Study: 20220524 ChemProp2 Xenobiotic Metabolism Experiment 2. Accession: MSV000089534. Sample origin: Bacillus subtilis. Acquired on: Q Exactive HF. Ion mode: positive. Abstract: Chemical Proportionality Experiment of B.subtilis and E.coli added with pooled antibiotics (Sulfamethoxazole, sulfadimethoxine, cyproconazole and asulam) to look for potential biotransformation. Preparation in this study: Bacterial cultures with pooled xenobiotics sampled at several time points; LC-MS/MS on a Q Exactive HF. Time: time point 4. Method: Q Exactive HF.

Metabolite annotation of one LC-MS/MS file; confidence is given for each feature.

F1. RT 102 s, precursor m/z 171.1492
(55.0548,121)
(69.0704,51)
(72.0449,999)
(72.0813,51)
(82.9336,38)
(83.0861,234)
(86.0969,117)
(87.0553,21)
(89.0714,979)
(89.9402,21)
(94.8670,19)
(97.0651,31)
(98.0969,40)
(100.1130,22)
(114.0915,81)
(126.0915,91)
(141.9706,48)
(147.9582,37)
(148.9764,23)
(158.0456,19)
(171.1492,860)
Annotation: Ion C9H19N2O+, likely [M+H]+ of C9H18N2O; structure open. (p = 0.94).
Chance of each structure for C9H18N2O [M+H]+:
  3-Cyclohexyl-1,1-dimethylurea, CN(C)C(=O)NC1CCCCC1: 38%
  something else: 62%
Peak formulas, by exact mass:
  m/z 171.1492 precursor
  m/z 126.0915 C7H12NO+ (C2H7N lost)
  m/z 114.0915 C6H12NO+ (C3H7N lost)
  m/z 89.0714 C3H9N2O+ (C6H10 lost)
  m/z 86.0969 C5H12N+ (C4H7NO lost)
  m/z 83.0861 C6H11+ (C3H8N2O lost)
  m/z 72.0813 C4H10N+ (C5H9NO lost)
  m/z 72.0449 C3H6NO+ (C6H13N lost)
  m/z 69.0704 C5H9+
  m/z 55.0548 C4H7+

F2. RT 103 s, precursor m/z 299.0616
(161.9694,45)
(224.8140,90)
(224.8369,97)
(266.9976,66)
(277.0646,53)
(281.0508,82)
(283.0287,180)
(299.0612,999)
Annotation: No confident match or formula.

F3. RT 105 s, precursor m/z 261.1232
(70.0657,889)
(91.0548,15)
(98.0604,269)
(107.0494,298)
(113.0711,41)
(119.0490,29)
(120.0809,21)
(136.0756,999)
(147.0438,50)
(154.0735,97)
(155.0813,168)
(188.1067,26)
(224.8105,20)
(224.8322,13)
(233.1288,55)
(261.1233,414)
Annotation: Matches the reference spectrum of cyclo(tyrosyl-prolyl). Formula C14H16N2O3, ion [M+H]+, structure O=C1C(Cc2ccc(O)cc2)N=C(O)C2CCCN12. Belongs to Organic acids and derivatives > Carboxylic acids and derivatives.
Peak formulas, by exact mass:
  m/z 261.1233 precursor
  m/z 233.1288 C13H17N2O2+ (CO lost)
  m/z 188.1067 C12H14NO+ (C2H3NO2 lost)
  m/z 155.0813 C7H11N2O2+ (*C1N=C(O)C2CCCN2C1=O)
  m/z 147.0438 C9H7O2+
  m/z 136.0756 C8H10NO+ tyrosine immonium
  m/z 119.0490 C8H7O+
  m/z 113.0711 C5H9N2O+
  m/z 107.0494 C7H7O+ hydroxybenzyl
  m/z 98.0604 C5H8NO+
  m/z 70.0657 C4H8N+ pyrrolinium (proline/pyrrolidine immonium)

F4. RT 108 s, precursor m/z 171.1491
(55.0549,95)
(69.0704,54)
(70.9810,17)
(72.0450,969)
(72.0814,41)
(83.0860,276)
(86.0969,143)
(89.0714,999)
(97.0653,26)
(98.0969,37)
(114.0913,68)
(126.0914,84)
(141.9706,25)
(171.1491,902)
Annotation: Ion C9H19N2O+, likely [M+H]+ of C9H18N2O; structure open. (p = 0.94).
Chance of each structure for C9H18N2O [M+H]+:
  3-Cyclohexyl-1,1-dimethylurea, CN(C)C(=O)NC1CCCCC1: 38%
  something else: 62%
Peak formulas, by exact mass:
  m/z 171.1491 precursor
  m/z 126.0914 C7H12NO+ (C2H7N lost)
  m/z 114.0913 C6H12NO+ (C3H7N lost)
  m/z 89.0714 C3H9N2O+ (C6H10 lost)
  m/z 86.0969 C5H12N+ (C4H7NO lost)
  m/z 83.0860 C6H11+ (C3H8N2O lost)
  m/z 72.0814 C4H10N+ (C5H9NO lost)
  m/z 72.0450 C3H6NO+ (C6H13N lost)
  m/z 69.0704 C5H9+
  m/z 55.0549 C4H7+

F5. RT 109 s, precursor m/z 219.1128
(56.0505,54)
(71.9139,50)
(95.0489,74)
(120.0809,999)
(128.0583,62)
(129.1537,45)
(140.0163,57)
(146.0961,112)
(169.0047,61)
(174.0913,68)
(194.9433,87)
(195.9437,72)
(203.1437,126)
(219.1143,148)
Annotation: Ion formula C12H15N2O2+; adduct and structure open. Likely class: Carboxylic acids and derivatives. (p = 1.00).
Chance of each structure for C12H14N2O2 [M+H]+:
  Cyclo(L-Phe-Ala), CC1NC(=O)C(Cc2ccccc2)NC1=O: 46%
  something else: 54%
Peak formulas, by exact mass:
  m/z 219.1143 precursor
  m/z 174.0913 C11H12NO+ (CH3NO lost)
  m/z 146.0961 C10H12N+ (C2H3NO2 lost)
  m/z 120.0809 C8H10N+ (C4H5NO2 lost)
  m/z 95.0489 C6H7O+
  m/z 56.0505 C3H6N+

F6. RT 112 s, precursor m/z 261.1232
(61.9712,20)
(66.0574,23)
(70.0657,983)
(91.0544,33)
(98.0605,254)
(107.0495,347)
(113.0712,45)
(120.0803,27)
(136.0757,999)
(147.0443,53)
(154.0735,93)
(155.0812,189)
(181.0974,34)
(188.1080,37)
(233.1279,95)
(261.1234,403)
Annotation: cyclo(tyrosyl-prolyl), C14H16N2O3, [M+H]+, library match (level 2). SMILES O=C1C(Cc2ccc(O)cc2)N=C(O)C2CCCN12. Compound class: Carboxylic acids and derivatives.
Peak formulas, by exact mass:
  m/z 261.1234 precursor
  m/z 233.1279 C13H17N2O2+ (CO lost)
  m/z 188.1080 C12H14NO+ (C2H3NO2 lost)
  m/z 155.0812 C7H11N2O2+ (*C1N=C(O)C2CCCN2C1=O)
  m/z 147.0443 C9H7O2+
  m/z 136.0757 C8H10NO+ tyrosine immonium
  m/z 113.0712 C5H9N2O+
  m/z 107.0495 C7H7O+ hydroxybenzyl
  m/z 98.0605 C5H8NO+
  m/z 70.0657 C4H8N+ pyrrolinium (proline/pyrrolidine immonium)

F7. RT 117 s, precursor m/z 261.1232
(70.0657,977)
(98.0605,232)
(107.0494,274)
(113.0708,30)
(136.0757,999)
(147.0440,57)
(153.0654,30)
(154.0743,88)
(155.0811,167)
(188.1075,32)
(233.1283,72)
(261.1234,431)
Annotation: C14H16N2O3, seen as [M+H]+. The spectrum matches cyclo(tyrosyl-prolyl), O=C1C(Cc2ccc(O)cc2)N=C(O)C2CCCN12 (MSI level 2). Belongs to Organic acids and derivatives > Carboxylic acids and derivatives.
Peak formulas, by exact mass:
  m/z 261.1234 precursor
  m/z 233.1283 C13H17N2O2+ (CO lost)
  m/z 188.1075 C12H14NO+ (C2H3NO2 lost)
  m/z 155.0811 C7H11N2O2+ (*C1N=C(O)C2CCCN2C1=O)
  m/z 147.0440 C9H7O2+
  m/z 136.0757 C8H10NO+ tyrosine immonium
  m/z 113.0708 C5H9N2O+
  m/z 107.0494 C7H7O+ hydroxybenzyl
  m/z 98.0605 C5H8NO+
  m/z 70.0657 C4H8N+ pyrrolinium (proline/pyrrolidine immonium)

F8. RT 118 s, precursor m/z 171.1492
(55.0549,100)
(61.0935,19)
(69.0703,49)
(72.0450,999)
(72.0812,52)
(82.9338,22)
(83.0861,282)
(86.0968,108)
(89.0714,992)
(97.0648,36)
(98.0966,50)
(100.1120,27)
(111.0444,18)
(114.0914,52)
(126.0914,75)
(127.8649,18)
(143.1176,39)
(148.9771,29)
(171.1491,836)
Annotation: Ion C9H19N2O+, likely [M+H]+ of C9H18N2O; structure open. (p = 0.94).
Chance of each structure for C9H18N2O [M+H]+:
  3-Cyclohexyl-1,1-dimethylurea, CN(C)C(=O)NC1CCCCC1: 38%
  something else: 62%
Peak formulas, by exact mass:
  m/z 171.1491 precursor
  m/z 126.0914 C7H12NO+ (C2H7N lost)
  m/z 114.0914 C6H12NO+ (C3H7N lost)
  m/z 98.0966 C6H12N+ (C3H7NO lost)
  m/z 89.0714 C3H9N2O+ (C6H10 lost)
  m/z 86.0968 C5H12N+ (C4H7NO lost)
  m/z 83.0861 C6H11+ (C3H8N2O lost)
  m/z 72.0812 C4H10N+ (C5H9NO lost)
  m/z 72.0450 C3H6NO+ (C6H13N lost)
  m/z 69.0703 C5H9+
  m/z 55.0549 C4H7+

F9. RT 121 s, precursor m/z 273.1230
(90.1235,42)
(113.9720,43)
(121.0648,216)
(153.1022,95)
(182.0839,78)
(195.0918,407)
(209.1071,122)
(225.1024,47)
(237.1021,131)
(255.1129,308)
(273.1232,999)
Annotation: Ion C15H17N2O3+, likely [M+H]+ of C15H16N2O3; structure open. Likely class: Harmala alkaloids. (p = 0.97).
Chance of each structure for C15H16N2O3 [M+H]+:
  4-(9H-Pyrido[3,4-b]indol-1-yl)-1,2,4-butanetriol, OCC(O)CC(O)c1nccc2c1[nH]c1ccccc12: 37%
  something else: 63%
Peak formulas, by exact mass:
  m/z 273.1232 precursor
  m/z 255.1129 C15H15N2O2+ (H2O lost)
  m/z 237.1021 C15H13N2O+ (2 H2O lost)
  m/z 225.1024 C14H13N2O+ (CH4O2 lost)
  m/z 209.1071 C14H13N2+ (CH2O2 + H2O lost)
  m/z 195.0918 C13H11N2+ (C2H6O3 lost)
  m/z 182.0839 C12H10N2+•
  m/z 153.1022 C8H13N2O+
  m/z 121.0648 C8H9O+

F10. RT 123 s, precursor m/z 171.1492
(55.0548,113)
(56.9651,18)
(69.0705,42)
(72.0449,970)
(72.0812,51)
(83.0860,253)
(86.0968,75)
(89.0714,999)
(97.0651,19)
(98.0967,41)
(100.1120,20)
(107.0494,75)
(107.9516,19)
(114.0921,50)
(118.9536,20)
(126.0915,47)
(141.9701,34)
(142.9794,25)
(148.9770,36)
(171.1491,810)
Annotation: Ion C9H19N2O+, likely [M+H]+ of C9H18N2O; structure open. (p = 0.94).
Chance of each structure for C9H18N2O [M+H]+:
  3-Cyclohexyl-1,1-dimethylurea, CN(C)C(=O)NC1CCCCC1: 38%
  something else: 62%
Peak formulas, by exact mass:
  m/z 171.1491 precursor
  m/z 126.0915 C7H12NO+ (C2H7N lost)
  m/z 114.0921 C6H12NO+ (C3H7N lost)
  m/z 98.0967 C6H12N+ (C3H7NO lost)
  m/z 89.0714 C3H9N2O+ (C6H10 lost)
  m/z 86.0968 C5H12N+ (C4H7NO lost)
  m/z 83.0860 C6H11+ (C3H8N2O lost)
  m/z 72.0812 C4H10N+ (C5H9NO lost)
  m/z 72.0449 C3H6NO+ (C6H13N lost)
  m/z 69.0705 C5H9+
  m/z 55.0548 C4H7+

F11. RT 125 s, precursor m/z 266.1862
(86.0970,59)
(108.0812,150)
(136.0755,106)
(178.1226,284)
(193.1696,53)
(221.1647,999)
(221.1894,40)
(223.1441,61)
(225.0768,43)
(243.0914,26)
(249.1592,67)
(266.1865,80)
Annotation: Ion formula probably C14H24N3O2+. (p = 0.82).
Peak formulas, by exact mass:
  m/z 266.1865 precursor
  m/z 249.1592 C14H21N2O2+ (NH3 lost)
  m/z 223.1441 C12H19N2O2+ (C2H5N lost)
  m/z 221.1647 C13H21N2O+ (CH3NO lost)
  m/z 193.1696 C12H21N2+ (C2H3NO2 lost)
  m/z 178.1226 C11H16NO+ (C3H8N2O lost)
  m/z 136.0755 C8H10NO+
  m/z 108.0812 C7H10N+
  m/z 86.0970 C5H12N+

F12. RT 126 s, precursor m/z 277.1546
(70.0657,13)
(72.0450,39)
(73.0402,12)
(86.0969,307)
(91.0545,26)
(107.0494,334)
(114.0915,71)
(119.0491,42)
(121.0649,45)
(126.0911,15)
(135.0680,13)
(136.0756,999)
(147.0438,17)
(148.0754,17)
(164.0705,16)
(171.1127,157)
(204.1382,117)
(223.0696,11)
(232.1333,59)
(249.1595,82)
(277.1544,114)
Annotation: [M+H]+, C15H20N2O3, CC(C)CC1NC(=O)C(Cc2ccc(O)cc2)NC1=O, Cyclo(Tyr-Leu) [level 2] No standard was run, so an isomer is possible. Belongs to Organic acids and derivatives > Carboxylic acids and derivatives.
Peak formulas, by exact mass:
  m/z 277.1544 precursor
  m/z 249.1595 C14H21N2O2+ (CO lost)
  m/z 232.1333 C14H18NO2+ (CH3NO lost)
  m/z 204.1382 C13H18NO+ (C2H3NO2 lost)
  m/z 171.1127 C8H15N2O2+
  m/z 164.0705 C9H10NO2+
  m/z 148.0754 C9H10NO+
  m/z 147.0438 C9H7O2+
  m/z 136.0756 C8H10NO+
  m/z 126.0911 C7H12NO+
  m/z 121.0649 C8H9O+
  m/z 119.0491 C8H7O+
  m/z 114.0915 C6H12NO+
  m/z 107.0494 C7H7O+
  m/z 91.0545 C7H7+
  m/z 86.0969 C5H12N+
  m/z 73.0402 C2H5N2O+
  m/z 72.0450 C3H6NO+

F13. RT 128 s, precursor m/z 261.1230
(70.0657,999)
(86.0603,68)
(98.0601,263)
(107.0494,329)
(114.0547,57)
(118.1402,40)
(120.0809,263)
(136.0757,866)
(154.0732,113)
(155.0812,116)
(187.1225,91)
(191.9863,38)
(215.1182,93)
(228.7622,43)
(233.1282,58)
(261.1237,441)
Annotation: Neutral formula C14H16N2O3 ([M+H]+); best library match cyclo(tyrosyl-prolyl), SMILES O=C1C(Cc2ccc(O)cc2)N=C(O)C2CCCN12. Belongs to Carboxylic acids and derivatives.
Peak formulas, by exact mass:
  m/z 261.1237 precursor
  m/z 233.1282 C13H17N2O2+ (CO lost)
  m/z 155.0812 C7H11N2O2+ (*C1N=C(O)C2CCCN2C1=O)
  m/z 154.0732 C7H10N2O2+•
  m/z 136.0757 C8H10NO+ tyrosine immonium
  m/z 107.0494 C7H7O+ hydroxybenzyl
  m/z 98.0601 C5H8NO+
  m/z 70.0657 C4H8N+ pyrrolinium (proline/pyrrolidine immonium)

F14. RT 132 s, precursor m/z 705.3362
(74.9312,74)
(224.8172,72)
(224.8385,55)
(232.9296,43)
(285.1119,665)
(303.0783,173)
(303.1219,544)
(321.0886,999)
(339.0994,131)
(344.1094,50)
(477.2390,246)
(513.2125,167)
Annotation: Unknown.

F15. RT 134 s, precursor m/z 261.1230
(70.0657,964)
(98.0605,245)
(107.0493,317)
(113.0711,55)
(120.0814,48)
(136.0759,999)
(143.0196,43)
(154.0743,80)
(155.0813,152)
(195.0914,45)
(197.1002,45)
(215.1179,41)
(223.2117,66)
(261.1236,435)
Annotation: [M+H]+ of cyclo(tyrosyl-prolyl) (C14H16N2O3); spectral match. O=C1C(Cc2ccc(O)cc2)N=C(O)C2CCCN12. Compound class: Organic acids and derivatives > Carboxylic acids and derivatives.
Peak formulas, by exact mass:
  m/z 261.1236 precursor
  m/z 155.0813 C7H11N2O2+ (*C1N=C(O)C2CCCN2C1=O)
  m/z 136.0759 C8H10NO+ tyrosine immonium
  m/z 113.0711 C5H9N2O+
  m/z 107.0493 C7H7O+ hydroxybenzyl
  m/z 98.0605 C5H8NO+
  m/z 70.0657 C4H8N+ pyrrolinium (proline/pyrrolidine immonium)

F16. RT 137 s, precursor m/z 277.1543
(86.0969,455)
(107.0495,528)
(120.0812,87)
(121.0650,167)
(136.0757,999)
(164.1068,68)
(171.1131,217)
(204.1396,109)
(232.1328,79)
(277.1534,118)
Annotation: Neutral formula C15H20N2O3 ([M+H]+); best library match Cyclo(Tyr-Leu), SMILES CC(C)CC1NC(=O)C(Cc2ccc(O)cc2)NC1=O. No standard was run, so an isomer is possible. Class: Organic acids and derivatives / Carboxylic acids and derivatives.
Peak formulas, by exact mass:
  m/z 277.1534 precursor
  m/z 171.1131 C8H15N2O2+
  m/z 136.0757 C8H10NO+
  m/z 107.0495 C7H7O+
  m/z 86.0969 C5H12N+

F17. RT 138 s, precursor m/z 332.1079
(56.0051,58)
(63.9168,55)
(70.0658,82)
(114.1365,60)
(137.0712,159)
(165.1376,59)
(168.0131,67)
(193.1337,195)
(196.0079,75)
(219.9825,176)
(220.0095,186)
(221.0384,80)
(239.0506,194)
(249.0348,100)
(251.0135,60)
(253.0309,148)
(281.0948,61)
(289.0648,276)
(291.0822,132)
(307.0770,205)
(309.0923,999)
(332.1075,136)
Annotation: Not annotated.

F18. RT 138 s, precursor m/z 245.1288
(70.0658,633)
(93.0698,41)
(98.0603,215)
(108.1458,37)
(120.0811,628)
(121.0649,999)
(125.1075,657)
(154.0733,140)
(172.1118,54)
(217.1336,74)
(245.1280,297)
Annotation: cyclo(L-Phe-D-Pro), O=C1NC(Cc2ccccc2)C(=O)N2CCCC12 or a close isomer (C14H16N2O2, [M+H]+). Likely class: Carboxylic acids and derivatives. (p = 0.95).
Chance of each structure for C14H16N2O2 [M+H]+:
  cyclo(L-Phe-D-Pro), O=C1NC(Cc2ccccc2)C(=O)N2CCCC12: 95%
  something else: 5%
Peak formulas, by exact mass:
  m/z 245.1280 precursor
  m/z 217.1336 C13H17N2O+ (CO lost)
  m/z 172.1118 C12H14N+ (C2H3NO2 lost)
  m/z 154.0733 C7H10N2O2+•
  m/z 125.1075 C7H13N2+
  m/z 121.0649 C8H9O+
  m/z 120.0811 C8H10N+
  m/z 98.0603 C5H8NO+
  m/z 93.0698 C7H9+
  m/z 70.0658 C4H8N+

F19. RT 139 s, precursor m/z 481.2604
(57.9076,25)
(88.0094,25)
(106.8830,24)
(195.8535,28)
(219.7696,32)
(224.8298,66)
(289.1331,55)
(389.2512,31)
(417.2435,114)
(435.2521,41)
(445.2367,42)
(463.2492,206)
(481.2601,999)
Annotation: Unknown.

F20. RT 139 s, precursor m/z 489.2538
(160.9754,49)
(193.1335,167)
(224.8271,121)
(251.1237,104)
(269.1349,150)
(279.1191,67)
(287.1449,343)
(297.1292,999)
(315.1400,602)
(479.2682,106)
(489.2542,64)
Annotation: No confident match or formula.

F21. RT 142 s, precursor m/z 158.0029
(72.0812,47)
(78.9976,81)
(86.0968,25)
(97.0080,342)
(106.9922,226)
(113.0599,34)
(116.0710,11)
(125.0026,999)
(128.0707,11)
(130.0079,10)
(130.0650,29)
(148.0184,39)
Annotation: Unknown.

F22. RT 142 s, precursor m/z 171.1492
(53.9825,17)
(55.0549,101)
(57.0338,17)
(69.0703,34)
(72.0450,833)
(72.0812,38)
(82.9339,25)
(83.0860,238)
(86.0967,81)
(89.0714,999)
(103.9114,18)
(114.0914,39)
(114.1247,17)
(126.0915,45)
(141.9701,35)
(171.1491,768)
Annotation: Ion C9H19N2O+, likely [M+H]+ of C9H18N2O; structure open. (p = 0.94).
Chance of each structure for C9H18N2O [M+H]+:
  3-Cyclohexyl-1,1-dimethylurea, CN(C)C(=O)NC1CCCCC1: 38%
  something else: 62%
Peak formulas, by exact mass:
  m/z 171.1491 precursor
  m/z 126.0915 C7H12NO+ (C2H7N lost)
  m/z 89.0714 C3H9N2O+ (C6H10 lost)
  m/z 86.0967 C5H12N+ (C4H7NO lost)
  m/z 83.0860 C6H11+ (C3H8N2O lost)
  m/z 72.0450 C3H6NO+ (C6H13N lost)
  m/z 55.0549 C4H7+

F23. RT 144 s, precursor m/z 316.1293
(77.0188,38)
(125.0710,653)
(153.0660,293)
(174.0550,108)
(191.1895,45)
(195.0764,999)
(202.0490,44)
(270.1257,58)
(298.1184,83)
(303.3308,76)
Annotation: Ion C16H18N3O4+, likely [M+H]+ of C16H17N3O4; structure open. (p = 0.98).
Chance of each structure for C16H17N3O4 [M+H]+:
  Asperochramide D, O=C1NC(CC2(O)C(=O)Nc3ccccc32)C(=O)N2CCCC12: 8%
  O=CNc1ccccc1C(=O)CC1NC(=O)C2CCCN2C1=O (in silico): 4%
  something else: 88%
Peak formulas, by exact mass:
  m/z 298.1184 C16H16N3O3+ (H2O lost)
  m/z 195.0764 C9H11N2O3+
  m/z 174.0550 C10H8NO2+
  m/z 153.0660 C7H9N2O2+
  m/z 125.0710 C6H9N2O+

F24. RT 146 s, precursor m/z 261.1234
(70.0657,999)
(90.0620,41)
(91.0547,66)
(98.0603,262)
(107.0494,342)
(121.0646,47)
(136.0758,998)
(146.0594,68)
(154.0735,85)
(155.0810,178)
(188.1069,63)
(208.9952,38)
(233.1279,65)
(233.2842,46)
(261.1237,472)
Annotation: [M+H]+, C14H16N2O3, O=C1C(Cc2ccc(O)cc2)N=C(O)C2CCCN12, cyclo(tyrosyl-prolyl) [level 2]. Class: Organic acids and derivatives > Carboxylic acids and derivatives.
Peak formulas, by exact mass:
  m/z 261.1237 precursor
  m/z 233.1279 C13H17N2O2+ (CO lost)
  m/z 188.1069 C12H14NO+ (C2H3NO2 lost)
  m/z 155.0810 C7H11N2O2+ (*C1N=C(O)C2CCCN2C1=O)
  m/z 136.0758 C8H10NO+ tyrosine immonium
  m/z 107.0494 C7H7O+ hydroxybenzyl
  m/z 98.0603 C5H8NO+
  m/z 70.0657 C4H8N+ pyrrolinium (proline/pyrrolidine immonium)

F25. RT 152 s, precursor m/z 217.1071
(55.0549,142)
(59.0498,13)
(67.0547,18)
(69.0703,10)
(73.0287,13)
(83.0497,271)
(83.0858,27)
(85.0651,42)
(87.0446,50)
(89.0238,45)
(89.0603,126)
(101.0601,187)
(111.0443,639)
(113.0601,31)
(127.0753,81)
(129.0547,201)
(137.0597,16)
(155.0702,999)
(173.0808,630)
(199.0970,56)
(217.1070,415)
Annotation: Ion formula C10H17O5+; adduct and structure open. (p = 0.99).
Peak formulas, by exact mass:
  m/z 217.1070 precursor
  m/z 199.0970 C10H15O4+ (H2O lost)
  m/z 173.0808 C8H13O4+ (C2H4O lost)
  m/z 155.0702 C8H11O3+ (C2H6O2 lost)
  m/z 129.0547 C6H9O3+ (C4H8O2 lost)
  m/z 127.0753 C7H11O2+ (C3H6O3 lost)
  m/z 111.0443 C6H7O2+
  m/z 101.0601 C5H9O2+
  m/z 89.0603 C4H9O2+
  m/z 89.0238 C3H5O3+
  m/z 87.0446 C4H7O2+
  m/z 85.0651 C5H9O+
  m/z 83.0497 C5H7O+
  m/z 55.0549 C4H7+
